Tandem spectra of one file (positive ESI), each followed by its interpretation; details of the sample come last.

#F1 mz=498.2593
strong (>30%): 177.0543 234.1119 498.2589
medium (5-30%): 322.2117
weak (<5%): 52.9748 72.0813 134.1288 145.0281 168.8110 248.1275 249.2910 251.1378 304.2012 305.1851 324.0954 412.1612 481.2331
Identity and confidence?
Losses: C10H8O3 (a feruloyl unit) to 322.2117. Characteristic ions: 177.0543 feruloyl acylium. C27H35N3O6, [M+H]+: Di-feruloyl-spermidine or an isomer (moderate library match). COc1cc(C=CC(=O)NCCCCNCCCNC(=O)C=Cc2ccc(O)c(OC)c2)ccc1O. Class: Phenols. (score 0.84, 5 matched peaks). RT 269 s.

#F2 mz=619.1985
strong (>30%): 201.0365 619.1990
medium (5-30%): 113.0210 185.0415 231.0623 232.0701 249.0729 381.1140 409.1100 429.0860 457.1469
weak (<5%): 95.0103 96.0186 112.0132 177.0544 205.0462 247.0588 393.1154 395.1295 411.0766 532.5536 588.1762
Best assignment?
Fragment formulas: 457.1469 C22H26NaO9+, 409.1100 C17H22NaO10+, 201.0365 C6H10NaO6+, 185.0415 C6H10NaO5+. Ion C28H36NaO14+, likely [M+Na]+ of C28H36O14; structure open. RT 270 s.

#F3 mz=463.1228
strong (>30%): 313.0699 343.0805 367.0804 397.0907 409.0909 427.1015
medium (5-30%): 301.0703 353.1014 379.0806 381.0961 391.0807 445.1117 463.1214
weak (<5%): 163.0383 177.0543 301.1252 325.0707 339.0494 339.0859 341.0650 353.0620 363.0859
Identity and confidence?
Fragments: 343.0805 C18H15O7+, 313.0699 C17H13O6+. Composition C22H23O11+; not identified further. Class: Flavonoids. RT 271 s.

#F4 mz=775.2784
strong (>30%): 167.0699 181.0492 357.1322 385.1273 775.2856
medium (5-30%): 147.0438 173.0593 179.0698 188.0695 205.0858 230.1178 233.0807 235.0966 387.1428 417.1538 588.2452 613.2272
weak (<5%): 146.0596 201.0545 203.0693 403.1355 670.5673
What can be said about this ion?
Fragment formulas: 417.1538 C22H25O8+, 385.1273 C21H21O7+, 357.1322 C20H21O6+, 235.0966 C13H15O4+, 181.0492 C9H9O4+, 167.0699 C9H11O3+. Composition C38H47O17+; not identified further. Class: Lignan glycosides. RT 272 s.

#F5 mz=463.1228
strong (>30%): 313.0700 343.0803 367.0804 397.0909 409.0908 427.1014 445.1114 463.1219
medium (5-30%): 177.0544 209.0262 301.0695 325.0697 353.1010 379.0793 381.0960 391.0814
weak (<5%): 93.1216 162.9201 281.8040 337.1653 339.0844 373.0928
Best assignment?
Assigned ions: 367.0804 C20H15O7+, 343.0803 C18H15O7+, 313.0700 C17H13O6+. Composition C22H23O11+; not identified further. Class: Flavonoids. RT 272 s.

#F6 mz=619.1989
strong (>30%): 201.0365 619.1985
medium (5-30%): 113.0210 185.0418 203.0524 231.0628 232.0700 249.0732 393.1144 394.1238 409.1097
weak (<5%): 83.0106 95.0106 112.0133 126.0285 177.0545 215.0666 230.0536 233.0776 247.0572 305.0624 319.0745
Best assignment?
Peaks explained: 409.1097 C17H22NaO10+, 201.0365 C6H10NaO6+, 185.0418 C6H10NaO5+. Ion C28H36NaO14+, likely [M+Na]+ of C28H36O14; structure open. RT 273 s.

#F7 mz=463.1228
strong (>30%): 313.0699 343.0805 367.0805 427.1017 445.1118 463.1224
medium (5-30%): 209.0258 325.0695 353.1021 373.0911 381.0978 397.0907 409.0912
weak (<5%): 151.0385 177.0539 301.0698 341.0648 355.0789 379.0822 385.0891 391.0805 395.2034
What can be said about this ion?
Peaks explained: 445.1118 C22H21O10+, 427.1017 C22H19O9+, 343.0805 C18H15O7+. Composition C22H23O11+; not identified further. Class: Flavonoids. RT 274 s.

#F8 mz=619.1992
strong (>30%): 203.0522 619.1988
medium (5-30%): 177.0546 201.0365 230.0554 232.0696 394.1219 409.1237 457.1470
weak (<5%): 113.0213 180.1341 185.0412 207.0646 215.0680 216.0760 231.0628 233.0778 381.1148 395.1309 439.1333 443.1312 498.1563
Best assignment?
Assigned ions: 457.1470 C22H26NaO9+, 203.0522 C6H12NaO6+. Ion C28H36NaO14+, likely [M+Na]+ of C28H36O14; structure open. RT 274 s.

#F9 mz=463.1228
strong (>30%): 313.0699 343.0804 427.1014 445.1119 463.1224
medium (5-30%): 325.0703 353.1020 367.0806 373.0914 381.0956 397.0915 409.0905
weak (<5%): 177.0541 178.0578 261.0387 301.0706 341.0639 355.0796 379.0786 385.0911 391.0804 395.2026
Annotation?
Assigned ions: 445.1119 C22H21O10+, 427.1014 C22H19O9+, 343.0804 C18H15O7+. Composition C22H23O11+; not identified further. Class: Flavonoids. RT 275 s.

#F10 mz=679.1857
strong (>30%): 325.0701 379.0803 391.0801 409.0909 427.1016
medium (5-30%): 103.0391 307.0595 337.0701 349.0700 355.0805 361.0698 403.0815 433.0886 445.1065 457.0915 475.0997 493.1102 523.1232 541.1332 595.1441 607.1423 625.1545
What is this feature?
Ion C31H35O17+, likely [M+H]+ of C31H34O17; structure open. Class: Flavonoids. RT 277 s.

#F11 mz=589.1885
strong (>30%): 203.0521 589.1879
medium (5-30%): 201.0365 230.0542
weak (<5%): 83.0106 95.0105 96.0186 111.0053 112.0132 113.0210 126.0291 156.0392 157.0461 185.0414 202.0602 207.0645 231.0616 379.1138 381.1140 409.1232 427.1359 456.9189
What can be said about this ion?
Fragments: 203.0521 C6H12NaO6+, 201.0365 C6H10NaO6+, 185.0414 C6H10NaO5+. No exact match. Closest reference: a known compound, COc1ccc(C(OC2OC(CO)C(O)C(O)C2O)C(CO)Oc2ccc(C=CCO)cc2OC)cc1O ([M+Na]+ 561.1942), shifted by +27.9949 (+CO). Likely C27H34O13, observed as [M+Na]+. The scaffold is a hypothesis. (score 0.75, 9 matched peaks). RT 279 s.

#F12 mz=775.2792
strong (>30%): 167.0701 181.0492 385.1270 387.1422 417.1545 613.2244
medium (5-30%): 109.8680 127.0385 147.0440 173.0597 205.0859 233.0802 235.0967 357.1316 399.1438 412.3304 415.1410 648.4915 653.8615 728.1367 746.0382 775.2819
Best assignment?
Main product ions: 385.1270 C21H21O7+, 167.0701 C9H11O3+. Composition C38H47O17+; not identified further. Class: Lignan glycosides. RT 280 s.

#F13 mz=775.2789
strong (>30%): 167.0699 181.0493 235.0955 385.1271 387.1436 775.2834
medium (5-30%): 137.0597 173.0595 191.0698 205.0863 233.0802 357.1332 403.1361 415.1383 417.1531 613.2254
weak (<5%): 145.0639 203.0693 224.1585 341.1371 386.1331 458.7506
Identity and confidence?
Peaks explained: 385.1271 C21H21O7+, 235.0955 C13H15O4+, 181.0493 C9H9O4+, 167.0699 C9H11O3+. Composition C38H47O17+; not identified further. Class: Lignan glycosides. RT 281 s.

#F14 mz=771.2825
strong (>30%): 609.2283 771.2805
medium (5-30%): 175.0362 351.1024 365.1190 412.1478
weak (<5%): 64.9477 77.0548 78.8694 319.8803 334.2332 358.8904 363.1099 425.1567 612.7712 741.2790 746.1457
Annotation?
Main product ions: 609.2283 C31H38NaO11+, 351.1024 C24H15O3+. Ion C37H48NaO16+, likely [M+Na]+ of C37H48O16; structure open. RT 282 s.
Candidates for C37H48O16 [M+Na]+, with the chance of each: COc1cc(C(O)C(CO)Oc2c(OC)cc(C3Oc4c(OC)cc(CCCO)cc4C3CO)cc2OC)ccc1OC1OC(CO)C(O)C(O)C1O (in silico), p=0.13 | COc1cc(CC2COC(c3cc(OC)c(OC(CO)C(O)c4ccc(OC5OC(CO)C(O)C(O)C5O)c(OC)c4)c(OC)c3)C2CO)ccc1O (in silico), p=0.07 | other, p=0.80

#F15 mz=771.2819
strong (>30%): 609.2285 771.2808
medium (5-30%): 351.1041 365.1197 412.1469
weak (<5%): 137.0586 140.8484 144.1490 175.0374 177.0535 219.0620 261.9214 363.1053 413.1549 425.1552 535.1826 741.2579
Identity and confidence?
Assigned ions: 609.2285 C31H38NaO11+, 413.1549 C30H21O2+, 365.1197 C16H22NaO8+, 363.1053 C16H20NaO8+, 351.1041 C15H20NaO8+, 219.0620 C10H12NaO4+. Ion C37H48NaO16+, likely [M+Na]+ of C37H48O16; structure open. RT 283 s.
Candidates for C37H48O16 [M+Na]+, with the chance of each: COc1cc(C(O)C(CO)Oc2c(OC)cc(C3Oc4c(OC)cc(CCCO)cc4C3CO)cc2OC)ccc1OC1OC(CO)C(O)C(O)C1O (in silico), p=0.13 | COc1cc(CC2COC(c3cc(OC)c(OC(CO)C(O)c4ccc(OC5OC(CO)C(O)C(O)C5O)c(OC)c4)c(OC)c3)C2CO)ccc1O (in silico), p=0.07 | other, p=0.80

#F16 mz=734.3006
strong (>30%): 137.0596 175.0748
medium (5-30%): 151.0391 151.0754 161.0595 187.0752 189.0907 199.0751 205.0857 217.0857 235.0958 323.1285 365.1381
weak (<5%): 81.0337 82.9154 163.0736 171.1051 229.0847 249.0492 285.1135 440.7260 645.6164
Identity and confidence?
Peaks explained: 235.0958 C13H15O4+, 217.0857 C13H13O3+, 205.0857 C12H13O3+, 175.0748 C11H11O2+, 161.0595 C10H9O2+, 137.0596 C8H9O2+. Ion C36H48NO15+, likely [M+NH4]+ of C36H44O15; structure open. RT 284 s.

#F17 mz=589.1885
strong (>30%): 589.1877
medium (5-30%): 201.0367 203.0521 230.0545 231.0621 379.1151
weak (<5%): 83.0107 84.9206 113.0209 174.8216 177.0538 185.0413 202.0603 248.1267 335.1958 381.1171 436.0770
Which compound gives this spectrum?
Peaks explained: 379.1151 C20H20NaO6+, 203.0521 C6H12NaO6+, 201.0367 C6H10NaO6+. Ion C27H34NaO13+, likely [M+Na]+ of C27H34O13; structure open. RT 287 s.

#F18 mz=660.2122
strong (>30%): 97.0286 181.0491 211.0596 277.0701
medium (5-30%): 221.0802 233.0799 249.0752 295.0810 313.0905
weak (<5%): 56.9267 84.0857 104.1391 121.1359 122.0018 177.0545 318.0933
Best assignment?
Assigned ions: 277.0701 C14H13O6+, 211.0596 C10H11O5+, 181.0491 C9H9O4+, 97.0286 C5H5O2+. Ion C28H38NO17+, likely [M+NH4]+ of C28H34O17; structure open. Class: Tannins. RT 287 s.
Candidates for C28H34O17 [M+NH4]+, with the chance of each: COc1cc(C(=O)O)ccc1OC1OC(CO)C(O)C(O)C1OC1OCC(O)(COC(=O)c2cc(OC)c(O)c(OC)c2)C1O, p=0.48 | other, p=0.52

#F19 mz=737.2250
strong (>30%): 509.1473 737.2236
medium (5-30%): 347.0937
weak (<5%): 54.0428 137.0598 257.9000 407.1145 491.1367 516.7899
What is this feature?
Fragment formulas: 509.1473 C18H30NaO15+, 491.1367 C18H28NaO14+, 347.0937 C12H20NaO10+. Ion C32H42NaO18+, likely [M+Na]+ of C32H42O18; structure open. RT 288 s.

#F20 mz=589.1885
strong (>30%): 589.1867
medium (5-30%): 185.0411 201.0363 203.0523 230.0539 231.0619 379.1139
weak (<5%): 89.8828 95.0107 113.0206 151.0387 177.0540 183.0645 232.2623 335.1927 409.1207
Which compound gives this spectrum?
Main product ions: 379.1139 C20H20NaO6+, 203.0523 C6H12NaO6+, 201.0363 C6H10NaO6+. Ion C27H34NaO13+, likely [M+Na]+ of C27H34O13; structure open. RT 288 s.

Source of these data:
Species: Celtis occidentalis
Mass spectrometer: Orbitrap Fusion
Run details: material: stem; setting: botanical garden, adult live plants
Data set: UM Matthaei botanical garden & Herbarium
Keywords: Plant peptides
